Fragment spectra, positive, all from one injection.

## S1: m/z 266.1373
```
86.0959,0.05 [C5H12N+]
115.0746,0.10 [C6H11O2+]
178.0847,0.04 [C10H12NO2+]
192.1002,0.05 [C11H14NO2+]
195.0755,0.07
204.1375,0.05 [C13H18NO+]
206.0792,0.07 [C11H12NO3+]
206.1155,0.05 [C12H16NO2+]
220.0952,0.06 [C12H14NO3+]
220.1322,0.05 [C13H18NO2+]
230.1165,0.07 [C14H16NO2+]
234.0744,0.08
234.1103,0.11 [C13H16NO3+]
248.0902,0.13
248.1266,0.37 [C14H18NO3+]
248.1678,0.07
249.1234,0.04
266.1378,1.00 [C14H20NO4+ (precursor)]
```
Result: Composition C14H20NO4+; not identified further. RT = 2.9 min

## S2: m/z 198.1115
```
86.0959,0.05 [C5H12N+]
99.0435,0.17 [C5H7O2+]
105.0329,0.04 [C7H5O+]
110.0595,0.04 [C6H8NO+]
112.0750,0.06 [C6H10NO+]
124.0750,0.15 [C7H10NO+]
135.0797,0.05 [C9H11O+]
138.0542,0.03 [C7H8NO2+]
138.0906,0.21 [C8H12NO+]
139.0746,0.05 [C8H11O2+]
156.1011,0.06 [C8H14NO2+]
163.0743,0.04 [C10H11O2+]
166.0853,0.58 [C9H12NO2+]
166.1216,0.08
170.0916,0.04
180.1006,0.06 [C10H14NO2+]
181.0851,0.06 [C10H13O3+]
198.1115,1.00 [C10H16NO3+ (precursor)]
```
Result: Composition C10H16NO3+; not identified further. RT = 2.9 min

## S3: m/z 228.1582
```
102.0544,0.02 [C4H8NO2+]
105.0693,0.02 [C8H9+]
119.0848,0.13 [C9H11+]
122.0957,0.04 [C8H12N+]
124.0750,0.03 [C7H10NO+]
133.1004,0.12 [C10H13+]
136.1114,0.27 [C9H14N+]
154.1217,0.24 [C9H16NO+]
156.1010,0.09 [C8H14NO2+]
168.0639,0.03
168.1008,0.05 [C9H14NO2+]
178.1215,0.03 [C11H16NO+]
192.1737,0.03
196.0589,0.04
210.0749,0.02
210.1476,0.22 [C12H20NO2+]
210.1834,0.09
228.1579,1.00 [C12H22NO3+ (precursor)]
```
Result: Likely formula C12H21NO3 ([M+H]+, ion C12H22NO3+). RT = 2.9 min

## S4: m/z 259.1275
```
72.0804,0.04
81.0331,0.04
88.0752,0.22 [C4H10NO+]
99.0435,0.05 [C5H7O2+]
100.0750,0.03
114.0908,0.02
136.0386,0.03
140.0697,0.04 [C7H10NO2+]
153.0650,0.02
160.0958,0.20 [C7H14NO3+]
168.0646,0.05 [C8H10NO3+]
185.0911,0.13 [C8H13N2O3+]
186.0752,0.04
197.0799,0.03
217.1171,1.00 [C9H17N2O4+]
241.1164,0.03
259.1281,0.06 [C11H19N2O5+ (precursor)]
```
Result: Likely formula C11H18N2O5 ([M+H]+, ion C11H19N2O5+). RT = 2.8 min

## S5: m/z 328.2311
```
89.0591,0.94 [C4H9O2+]
103.0384,0.04 [C4H7O3+]
131.0329,0.10 [C5H7O4+]
133.0852,0.67 [C6H13O3+]
145.0487,0.04 [C6H9O4+]
177.1113,0.21 [C8H17O4+]
195.1211,0.05 [C8H19O5+]
239.1474,0.04 [C10H23O6+]
254.1368,0.02
283.1736,1.00 [C12H27O7+]
293.1000,0.04
310.1305,0.04
311.1138,0.05
```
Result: Likely formula C14H30O7 ([M+NH4]+, ion C14H34NO7+). Likely class: Organooxygen compounds. RT = 2.8 min

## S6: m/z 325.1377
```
84.0438,0.11 [C4H6NO+]
122.0706,0.11
136.0750,0.40 [C8H10NO+]
137.0590,0.20 [C8H9O2+]
179.0692,0.36 [C10H11O3+]
196.0957,0.37 [C10H14NO3+]
247.1064,0.09 [C13H15N2O3+]
262.1061,0.12 [C14H16NO4+]
263.1388,0.07
265.1174,0.09 [C13H17N2O4+]
275.1010,0.09 [C14H15N2O4+]
279.1317,0.11 [C14H19N2O4+]
280.1161,0.08 [C14H18NO5+]
293.1120,0.17 [C14H17N2O5+]
307.1266,0.35 [C15H19N2O5+]
307.1717,0.21
308.1100,0.19
325.1378,1.00 [C15H21N2O6+ (precursor)]
```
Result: Likely formula C15H20N2O6 ([M+H]+, ion C15H21N2O6+). Likely class: Carboxylic acids and derivatives. RT = 2.9 min.
Candidates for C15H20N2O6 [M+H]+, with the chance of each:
  COC(=O)C(Cc1ccc(O)cc1)NC(=O)CCC(N)C(=O)O (in silico) (0.19)
  not listed (0.81)

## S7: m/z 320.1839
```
58.0651,0.03 [C3H8N+]
164.1426,0.01 [C11H18N+]
179.0694,0.01 [C10H11O3+]
202.1217,0.02 [C13H16NO+]
230.1524,0.14 [C15H20NO+]
239.0907,0.01
246.1473,0.09 [C15H20NO2+]
258.1476,0.05 [C16H20NO2+]
274.1439,0.01
276.1584,0.02 [C16H22NO3+]
285.0934,0.02
288.1422,0.01
302.1061,0.02
302.1466,0.02
302.1781,0.02
303.0977,0.01
303.1342,0.02
320.1842,1.00 [C18H26NO4+ (precursor)]
```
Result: Composition C18H26NO4+; not identified further. RT = 2.8 min

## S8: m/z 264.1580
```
98.0595,0.04 [C5H8NO+]
104.0700,0.03 [C4H10NO2+]
113.0590,0.03 [C6H9O2+]
127.0746,0.03 [C7H11O2+]
132.0648,0.10 [C5H10NO3+]
140.0698,0.08 [C7H10NO2+]
141.0538,0.03 [C7H9O3+]
142.0492,0.02 [C6H8NO3+]
150.0542,0.03 [C8H8NO2+]
155.0694,0.03 [C8H11O3+]
169.0851,0.02 [C9H13O3+]
172.0955,0.03 [C8H14NO3+]
214.1047,0.03
232.0954,0.03
232.1165,0.05
246.1093,0.07
246.1311,0.04
264.1583,1.00 [C15H22NO3+ (precursor)]
```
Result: Composition C15H22NO3+; not identified further. RT = 2.9 min

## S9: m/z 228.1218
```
74.0232,0.05 [C2H4NO2+]
80.0490,0.06 [C5H6N+]
95.0849,0.14 [C7H11+]
110.0958,0.03
112.0387,0.03
122.0957,1.00 [C8H12N+]
123.0797,0.07 [C8H11O+]
130.0855,0.04
140.0697,0.04
150.0905,0.10 [C9H12NO+]
154.0852,0.09 [C8H12NO2+]
168.1009,0.06 [C9H14NO2+]
182.1165,0.88 [C10H16NO2+]
196.0957,0.07 [C10H14NO3+]
210.0749,0.03
210.1107,0.03
210.1472,0.03
228.1211,0.71 [C11H18NO4+ (precursor)]
```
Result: Likely formula C11H17NO4 ([M+H]+, ion C11H18NO4+). Likely class: Carboxylic acids and derivatives. RT = 2.8 min.
Candidates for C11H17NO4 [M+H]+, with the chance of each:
  C=C(C)C1CNC(C(=O)O)C1CC(=O)OC (in silico) (0.15)
  not listed (0.85)

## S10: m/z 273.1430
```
69.0332,0.03
70.0648,0.09 [C4H8N+]
84.0439,0.08 [C4H6NO+]
86.0959,0.03
98.0595,0.33 [C5H8NO+]
99.0434,0.02
111.0435,0.02
116.0698,0.06 [C5H10NO2+]
130.0855,0.29 [C6H12NO2+]
153.0533,0.03
169.0482,0.02
181.0968,0.04 [C9H13N2O2+]
195.1117,0.13 [C10H15N2O2+]
209.0942,0.02
213.1005,0.03
241.1163,0.08 [C11H17N2O4+]
255.1325,1.00 [C12H19N2O4+]
```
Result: Likely formula C12H20N2O5 ([M+H]+, ion C12H21N2O5+). Likely class: Carboxylic acids and derivatives. RT = 2.8 min

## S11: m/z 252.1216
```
86.0958,0.04 [C5H12N+]
88.0388,0.08 [C3H6NO2+]
105.0693,0.05 [C8H9+]
160.0745,0.05 [C10H10NO+]
160.1110,0.07 [C11H14N+]
174.0902,0.04 [C11H12NO+]
178.0842,0.05
188.1060,0.07 [C12H14NO+]
192.0642,0.04
192.0999,0.09 [C11H14NO2+]
202.1215,0.06
206.1163,0.07 [C12H16NO2+]
216.1008,0.88 [C13H14NO2+]
220.0954,0.15 [C12H14NO3+]
234.0763,0.11
234.1109,1.00 [C13H16NO3+]
234.1468,0.13
252.1214,0.89 [C13H18NO4+ (precursor)]
```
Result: Likely formula C13H17NO4 ([M+H]+, ion C13H18NO4+). RT = 2.8 min

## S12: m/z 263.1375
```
86.0959,0.02 [C5H12N+]
88.0388,0.01
144.0800,0.04 [C10H10N+]
158.0955,0.11 [C11H12N+]
159.0904,0.01
174.0904,0.03 [C11H12NO+]
184.0749,0.01
185.1063,0.03 [C12H13N2+]
198.0779,0.02
203.1181,0.01
213.1010,0.30 [C13H13N2O+]
216.1009,0.11 [C13H14NO2+]
230.1042,0.01
231.0776,0.01
231.1114,0.08 [C13H15N2O2+]
245.0928,0.01
245.1272,0.18 [C14H17N2O2+]
263.1378,1.00 [C14H19N2O3+ (precursor)]
```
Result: Composition C14H19N2O3+; not identified further. RT = 2.8 min

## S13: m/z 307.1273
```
104.0256,0.04 [C7H4O+•]
110.0704,0.02
215.0800,0.03 [C12H11N2O2+]
229.0954,0.02 [C13H13N2O2+]
231.1122,0.03 [C13H15N2O2+]
245.1273,0.10 [C14H17N2O2+]
247.1055,0.04 [C13H15N2O3+]
257.0909,0.11 [C14H13N2O3+]
261.1197,0.04
262.1058,0.02 [C14H16NO4+]
263.1373,0.04 [C14H19N2O3+]
271.1057,0.03 [C15H15N2O3+]
275.1007,0.14 [C14H15N2O4+]
275.1365,0.03
289.1162,0.29 [C15H17N2O4+]
289.1523,0.07
290.1010,0.03 [C15H16NO5+]
307.1269,1.00 [C15H19N2O5+ (precursor)]
```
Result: Composition C15H19N2O5+; not identified further. RT = 2.9 min

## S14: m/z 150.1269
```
58.0651,0.08 [C3H8N+]
82.0133,0.03
86.9922,0.02
100.0238,0.06
105.0693,1.00 [C8H9+]
106.0726,0.02
110.0080,0.04
122.0181,0.05
123.0797,0.03
128.0185,0.16
146.0289,0.03
150.1268,0.92 [C10H16N+ (precursor)]
```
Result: Composition C10H16N+; not identified further. RT = 2.8 min

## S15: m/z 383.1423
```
229.0956,0.04 [C13H13N2O2+]
247.1082,0.04
261.1224,0.05 [C14H17N2O3+]
273.0841,0.05
275.1013,0.09 [C14H15N2O4+]
289.1171,0.04 [C15H17N2O4+]
291.0959,0.10 [C14H15N2O5+]
305.1120,0.06 [C15H17N2O5+]
307.1289,0.04
319.0898,0.16 [C15H15N2O6+]
323.1212,0.05 [C15H19N2O6+]
333.1059,0.11 [C16H17N2O6+]
337.1360,0.05
347.1172,0.06
351.1168,0.63 [C16H19N2O7+]
365.1319,0.24 [C17H21N2O7+]
366.1144,0.04
383.1418,1.00 [C17H23N2O8+ (precursor)]
```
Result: Likely formula C17H22N2O8 ([M+H]+, ion C17H23N2O8+). RT = 2.8 min

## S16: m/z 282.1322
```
111.0434,0.04
162.0905,0.03
176.1058,0.08 [C11H14NO+]
190.0853,0.03
194.1165,0.04 [C11H16NO2+]
204.1009,0.19 [C12H14NO2+]
208.1319,0.11 [C12H18NO2+]
222.0752,0.04
222.1108,0.04 [C12H16NO3+]
222.1465,0.04
232.0956,0.12 [C13H14NO3+]
236.1263,0.14 [C13H18NO3+]
250.0684,0.05
250.1051,0.10 [C13H16NO4+]
264.0851,0.05
264.1210,0.90 [C14H18NO4+]
265.1160,0.03
282.1319,1.00 [C14H20NO5+ (precursor)]
```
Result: Likely formula C14H19NO5 ([M+H]+, ion C14H20NO5+). RT = 2.9 min

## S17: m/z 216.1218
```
71.0488,0.06 [C4H7O+]
86.0958,0.05
97.0643,0.04
99.0435,1.00 [C5H7O2+]
105.0329,0.06 [C7H5O+]
124.0749,0.07
135.0797,0.11 [C9H11O+]
139.0745,0.04 [C8H11O2+]
142.0855,0.07
156.0642,0.05 [C7H10NO3+]
156.1010,0.07 [C8H14NO2+]
159.0643,0.06 [C7H11O4+]
163.0743,0.23 [C10H11O2+]
166.0852,0.04
181.0848,0.49 [C10H13O3+]
184.0957,0.06 [C9H14NO3+]
199.0954,0.24 [C10H15O4+]
216.1204,0.10 [C10H18NO4+ (precursor)]
```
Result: Composition C10H18NO4+; not identified further. RT = 2.8 min

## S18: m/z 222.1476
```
58.0651,0.18 [C3H8N+]
86.0958,0.03 [C5H12N+]
91.0537,0.55 [C7H7+]
102.0908,0.06 [C5H12NO+]
105.0693,0.13 [C8H9+]
117.0539,0.05
123.1162,0.03 [C9H15+]
127.0745,0.03 [C7H11O2+]
130.0855,0.18 [C6H12NO2+]
155.0693,0.04
162.0895,0.04 [C10H12NO+]
163.0742,0.03 [C10H11O2+]
176.1058,0.06 [C11H14NO+]
190.0851,0.05
204.1007,0.18
204.1198,0.06
204.1379,0.03 [C13H18NO+]
222.1474,1.00 [C13H20NO2+ (precursor)]
```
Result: Composition C13H20NO2+; not identified further. RT = 2.8 min

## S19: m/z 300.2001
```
70.0648,0.22
86.0959,0.11
89.0592,1.00 [C4H9O2+]
133.0852,0.56 [C6H13O3+]
177.1113,0.18
187.1068,0.30
226.1424,0.08
236.0886,0.04
239.1475,0.05 [C10H23O6+]
240.1582,0.04
240.1943,0.06
265.1055,0.06
268.1146,0.05
282.0958,0.06
282.1327,0.04
282.1690,0.06
283.1170,0.07
283.1736,0.46 [C12H27O7+]
```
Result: Composition C12H30NO7+; not identified further. Likely class: Organooxygen compounds. RT = 2.9 min

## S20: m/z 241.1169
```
70.0648,0.37 [C4H8N+]
84.0439,0.48 [C4H6NO+]
108.0438,0.05 [C6H6NO+]
120.0803,0.03
124.0751,0.03
130.0855,1.00 [C6H12NO2+]
135.0795,0.03
150.0544,0.04
164.0693,0.04
167.0806,0.09 [C8H11N2O2+]
181.0963,0.28 [C9H13N2O2+]
182.0802,0.23 [C9H12NO3+]
192.0645,0.04
196.0954,0.09 [C10H14NO3+]
209.0910,0.21 [C10H13N2O3+]
223.1090,0.08
224.0904,0.10 [C11H14NO4+]
241.1171,0.39 [C11H17N2O4+ (precursor)]
```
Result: Composition C11H17N2O4+; not identified further. Likely class: Carboxylic acids and derivatives. RT = 2.8 min.
Candidates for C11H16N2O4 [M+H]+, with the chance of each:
  COC(=O)C1CCCN1C(=O)C1CCC(=O)N1 (in silico) (0.13)
  not listed (0.87)

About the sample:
Listed for the study as a whole: environmental samples, Synechococcus
MS platform: Q Exactive Plus
Preparation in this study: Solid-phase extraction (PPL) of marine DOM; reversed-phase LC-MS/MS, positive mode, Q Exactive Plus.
Method: positive mode MS2, Q Exactive Plus
Material: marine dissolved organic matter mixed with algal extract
Dataset: DOM Inter-Laboratory-LCMS-2021-Lab030
